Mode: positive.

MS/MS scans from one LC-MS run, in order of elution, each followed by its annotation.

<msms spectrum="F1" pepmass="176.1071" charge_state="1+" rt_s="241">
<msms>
<Peak mz="158.097" intensity="100" ion="C11H12N+ (loss of H2O)"/>
<Peak mz="176.107" intensity="46" ion="precursor"/>
<Peak mz="125.003" intensity="25"/>
<Peak mz="128.951" intensity="24"/>
<Peak mz="146.961" intensity="17"/>
<Peak mz="131.086" intensity="13" ion="C10H11+ (loss of CH3NO)"/>
<Peak mz="118.065" intensity="12" ion="C8H8N+ (loss of C3H6O)"/>
<Peak mz="106.992" intensity="12"/>
<Peak mz="135.946" intensity="9"/>
<Peak mz="132.037" intensity="8"/>
<Peak mz="153.014" intensity="7"/>
<Peak mz="153.956" intensity="7"/>
<Peak mz="55.935" intensity="4"/>
<Peak mz="159.081" intensity="4" ion="C11H11O+ (loss of NH3)"/>
<Peak mz="84.960" intensity="4"/>
<Peak mz="130.065" intensity="4"/>
<Peak mz="158.003" intensity="4"/>
<Peak mz="97.008" intensity="4"/>
<Peak mz="118.086" intensity="3"/>
<Peak mz="149.013" intensity="3"/>
<Peak mz="158.962" intensity="3"/>
<Peak mz="125.961" intensity="3"/>
</msms>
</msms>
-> The ion is C11H14NO+.

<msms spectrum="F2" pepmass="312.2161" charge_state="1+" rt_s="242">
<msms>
<Peak mz="85.029" intensity="100" ion="C4H5O2+"/>
<Peak mz="312.217" intensity="43" ion="precursor"/>
<Peak mz="248.900" intensity="20"/>
<Peak mz="60.081" intensity="15" ion="C3H10N+"/>
<Peak mz="266.912" intensity="13"/>
<Peak mz="109.101" intensity="10" ion="C8H13+"/>
<Peak mz="133.101" intensity="7" ion="C10H13+"/>
<Peak mz="288.927" intensity="7"/>
<Peak mz="192.911" intensity="7"/>
<Peak mz="220.906" intensity="7"/>
<Peak mz="210.921" intensity="6"/>
<Peak mz="151.112" intensity="6" ion="C10H15O+"/>
<Peak mz="253.144" intensity="5" ion="C14H21O4+ (loss of C3H9N)"/>
<Peak mz="84.960" intensity="5"/>
<Peak mz="107.086" intensity="5" ion="C8H11+"/>
</msms>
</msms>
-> [M+H]+ of CAR 10:2, C17H29NO4 (rule-based lipid annotation).

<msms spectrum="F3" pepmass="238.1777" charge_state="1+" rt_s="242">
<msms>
<Peak mz="238.178" intensity="100" ion="precursor"/>
<Peak mz="89.060" intensity="44"/>
<Peak mz="133.086" intensity="12"/>
<Peak mz="95.085" intensity="11" ion="C7H11+"/>
<Peak mz="86.096" intensity="8" ion="C5H12N+"/>
<Peak mz="123.080" intensity="8" ion="C8H11O+"/>
<Peak mz="69.070" intensity="7" ion="C5H9+"/>
<Peak mz="112.951" intensity="6"/>
<Peak mz="88.939" intensity="6"/>
</msms>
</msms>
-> The ion is C12H25NNaO2+. Another ion of the same compound would help confirm this.

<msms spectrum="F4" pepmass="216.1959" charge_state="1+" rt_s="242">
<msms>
<Peak mz="163.148" intensity="100" ion="C12H19+ (loss of 2 H2O + NH3)"/>
<Peak mz="157.026" intensity="65"/>
<Peak mz="83.086" intensity="55" ion="C6H11+"/>
<Peak mz="97.101" intensity="44" ion="C7H13+"/>
<Peak mz="181.159" intensity="36" ion="C12H21O+ (loss of H2O + NH3)"/>
<Peak mz="69.070" intensity="31" ion="C5H9+"/>
<Peak mz="111.081" intensity="20" ion="C7H11O+"/>
<Peak mz="95.086" intensity="19" ion="C7H11+"/>
<Peak mz="107.085" intensity="19" ion="C8H11+"/>
<Peak mz="121.101" intensity="19" ion="C9H13+ (loss of C3H13NO2)"/>
<Peak mz="80.948" intensity="17"/>
<Peak mz="81.070" intensity="16" ion="C6H9+"/>
<Peak mz="86.096" intensity="14" ion="C5H12N+"/>
<Peak mz="93.070" intensity="13" ion="C7H9+"/>
<Peak mz="135.117" intensity="12" ion="C10H15+ (loss of C2H11NO2)"/>
<Peak mz="164.151" intensity="11"/>
<Peak mz="67.055" intensity="11" ion="C5H7+"/>
<Peak mz="57.070" intensity="10" ion="C4H9+"/>
<Peak mz="97.065" intensity="10" ion="C6H9O+"/>
<Peak mz="181.030" intensity="10"/>
<Peak mz="84.960" intensity="10"/>
</msms>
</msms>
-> The ion is C12H26NO2+.
Possible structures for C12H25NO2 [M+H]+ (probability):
  12-hydroxydodecanamide, NC(=O)CCCCCCCCCCCO, p=14%
  3-hydroxydodecanamide, CCCCCCCCCC(O)CC(N)=O, p=7%
  something else, p=79%

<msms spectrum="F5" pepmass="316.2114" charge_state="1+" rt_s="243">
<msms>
<Peak mz="144.066" intensity="100" ion="C6H10NO3+"/>
<Peak mz="204.087" intensity="38" ion="C8H14NO5+"/>
<Peak mz="316.212" intensity="37" ion="precursor"/>
<Peak mz="149.060" intensity="15" ion="C9H9O2+"/>
<Peak mz="158.081" intensity="14" ion="C7H12NO3+"/>
<Peak mz="270.206" intensity="7" ion="C15H28NO3+ (loss of CH2O2)"/>
<Peak mz="232.930" intensity="6"/>
<Peak mz="116.071" intensity="6" ion="C5H10NO2+"/>
</msms>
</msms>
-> C16H30NO5+; most likely C16H29NO5 as [M+H]+. No structure assigned. Class: Carboxylic acids and derivatives.

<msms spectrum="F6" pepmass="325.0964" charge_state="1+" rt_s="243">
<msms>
<Peak mz="156.011" intensity="100" ion="C6H6NO2S+"/>
<Peak mz="325.096" intensity="81" ion="precursor"/>
<Peak mz="142.061" intensity="42" ion="C5H8N3O2+"/>
<Peak mz="108.044" intensity="32" ion="C6H6NO+"/>
<Peak mz="170.093" intensity="22" ion="C7H12N3O2+"/>
<Peak mz="297.065" intensity="19"/>
<Peak mz="92.050" intensity="12" ion="C6H6N+"/>
<Peak mz="280.169" intensity="9"/>
<Peak mz="231.088" intensity="5"/>
<Peak mz="68.050" intensity="3" ion="C4H6N+"/>
</msms>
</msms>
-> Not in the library, but it fragments like sulfacytine (CCn1ccc(NS(=O)(=O)c2ccc(N)cc2)nc1=O) offset by +30.0106 = +CH2O. Ion C13H17N4O4S+, neutral C13H16N4O4S. The formula is firmer than the structure.

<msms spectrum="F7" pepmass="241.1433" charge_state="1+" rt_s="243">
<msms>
<Peak mz="125.060" intensity="100" ion="C7H9O2+"/>
<Peak mz="223.133" intensity="79" ion="C13H19O3+ (loss of H2O)"/>
<Peak mz="167.070" intensity="69" ion="C9H11O3+ (loss of C4H10O)"/>
<Peak mz="163.112" intensity="51" ion="C11H15O+ (loss of C2H6O3)"/>
<Peak mz="195.138" intensity="42" ion="C12H19O2+ (loss of CH2O2)"/>
<Peak mz="205.122" intensity="41" ion="C13H17O2+ (loss of 2 H2O)"/>
<Peak mz="121.065" intensity="33" ion="C8H9O+"/>
<Peak mz="177.127" intensity="24" ion="C12H17O+ (loss of CH2O2 + H2O)"/>
<Peak mz="145.101" intensity="20" ion="C11H13+ (loss of C2H8O4)"/>
<Peak mz="81.070" intensity="18" ion="C6H9+"/>
<Peak mz="181.085" intensity="9" ion="C10H13O3+ (loss of C3H8O)"/>
<Peak mz="93.070" intensity="9" ion="C7H9+"/>
<Peak mz="123.117" intensity="8" ion="C9H15+"/>
<Peak mz="97.065" intensity="7" ion="C6H9O+"/>
<Peak mz="241.143" intensity="6" ion="precursor"/>
<Peak mz="109.065" intensity="6" ion="C7H9O+"/>
<Peak mz="113.060" intensity="6" ion="C6H9O2+"/>
<Peak mz="159.117" intensity="6" ion="C12H15+ (loss of CH6O4)"/>
<Peak mz="135.116" intensity="6" ion="C10H15+"/>
<Peak mz="69.070" intensity="6" ion="C5H9+"/>
<Peak mz="121.101" intensity="6" ion="C9H13+"/>
<Peak mz="187.111" intensity="5" ion="C13H15O+ (loss of 3 H2O)"/>
<Peak mz="101.024" intensity="5" ion="C4H5O3+"/>
<Peak mz="131.974" intensity="5"/>
<Peak mz="199.997" intensity="5"/>
<Peak mz="123.080" intensity="5" ion="C8H11O+"/>
<Peak mz="176.939" intensity="5"/>
<Peak mz="56.965" intensity="4"/>
<Peak mz="95.875" intensity="4"/>
<Peak mz="147.081" intensity="4"/>
<Peak mz="62.037" intensity="4"/>
<Peak mz="167.963" intensity="4"/>
</msms>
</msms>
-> C13H21O4+; most likely C13H20O4 as [M+H]+. No structure assigned.

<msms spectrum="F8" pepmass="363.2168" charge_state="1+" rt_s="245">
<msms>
<Peak mz="363.217" intensity="100" ion="precursor"/>
<Peak mz="121.065" intensity="77" ion="C8H9O+"/>
<Peak mz="309.184" intensity="48" ion="C21H25O2+ (loss of 3 H2O)"/>
<Peak mz="281.189" intensity="47" ion="C20H25O+ (loss of CH6O4)"/>
<Peak mz="345.207" intensity="43" ion="C21H29O4+ (loss of H2O)"/>
<Peak mz="123.081" intensity="36" ion="C8H11O+"/>
<Peak mz="327.195" intensity="28" ion="C21H27O3+ (loss of 2 H2O)"/>
<Peak mz="97.065" intensity="22" ion="C6H9O+"/>
<Peak mz="299.200" intensity="19" ion="C20H27O2+ (loss of CH2O2 + H2O)"/>
<Peak mz="151.076" intensity="17" ion="C9H11O2+"/>
<Peak mz="159.117" intensity="17" ion="C12H15+"/>
<Peak mz="175.112" intensity="16" ion="C12H15O+"/>
<Peak mz="135.080" intensity="15" ion="C9H11O+"/>
<Peak mz="147.080" intensity="14" ion="C10H11O+"/>
<Peak mz="107.085" intensity="14" ion="C8H11+"/>
<Peak mz="145.101" intensity="13" ion="C11H13+"/>
<Peak mz="161.096" intensity="13" ion="C11H13O+"/>
<Peak mz="105.070" intensity="11" ion="C8H9+"/>
<Peak mz="93.070" intensity="11" ion="C7H9+"/>
<Peak mz="131.086" intensity="11" ion="C10H11+"/>
<Peak mz="173.096" intensity="11" ion="C12H13O+"/>
<Peak mz="109.065" intensity="10" ion="C7H9O+"/>
<Peak mz="157.102" intensity="9" ion="C12H13+"/>
<Peak mz="189.128" intensity="9" ion="C13H17O+"/>
<Peak mz="205.123" intensity="8" ion="C13H17O2+"/>
<Peak mz="163.112" intensity="8" ion="C11H15O+"/>
<Peak mz="171.117" intensity="8" ion="C13H15+"/>
<Peak mz="119.086" intensity="8" ion="C9H11+"/>
<Peak mz="267.174" intensity="8" ion="C19H23O+ (loss of C2H8O4)"/>
<Peak mz="310.187" intensity="8"/>
<Peak mz="95.085" intensity="8" ion="C7H11+"/>
<Peak mz="147.117" intensity="8" ion="C11H15+"/>
<Peak mz="263.178" intensity="8"/>
<Peak mz="291.174" intensity="8" ion="C21H23O+ (loss of H8O4)"/>
<Peak mz="133.101" intensity="7" ion="C10H13+"/>
<Peak mz="225.127" intensity="7"/>
</msms>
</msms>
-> C21H31O5+; most likely C21H30O5 as [M+H]+. No structure assigned. Class: Steroids and steroid derivatives.
Possible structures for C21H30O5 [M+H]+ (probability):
  Hydrocortisone, CC12CCC(=O)C=C1CCC1C2C(O)CC2(C)C1CCC2(O)C(=O)CO, p=13%
  6-Hydroxycorticosterone, CC12CCC(=O)C=C1C(O)CC1C2C(O)CC2(C)C(C(=O)CO)CCC12, p=7%
  CC12CCC(=O)C=C1CCC1C2C(O)CC2(C=O)C(C(O)CO)CCC12, p=6%
  CC12CCC(=O)C=C1CCC1C2C(O)CC2(C)C(C(=O)C(O)O)CCC12, p=5%
  something else, p=69%
